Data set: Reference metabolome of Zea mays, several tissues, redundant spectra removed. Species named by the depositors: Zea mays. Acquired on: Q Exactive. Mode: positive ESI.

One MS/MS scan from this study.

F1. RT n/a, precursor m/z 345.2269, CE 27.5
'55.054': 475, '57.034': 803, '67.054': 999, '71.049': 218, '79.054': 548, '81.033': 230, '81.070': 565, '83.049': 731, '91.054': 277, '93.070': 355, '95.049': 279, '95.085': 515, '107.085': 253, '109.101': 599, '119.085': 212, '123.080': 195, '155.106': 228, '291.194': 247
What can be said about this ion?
Ion C18H33O6+, likely [M+H]+ of C18H32O6; structure open.
Peaks:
291.194 = C18H27O3+
155.106 = C9H15O2+
123.080 = C8H11O+
119.085 = C9H11+
109.101 = C8H13+
107.085 = C8H11+
95.085 = C7H11+
95.049 = C6H7O+
93.070 = C7H9+
91.054 = C7H7+
83.049 = C5H7O+
81.070 = C6H9+
81.033 = C5H5O+
79.054 = C6H7+
71.049 = C4H7O+
67.054 = C5H7+
57.034 = C3H5O+
55.054 = C4H7+
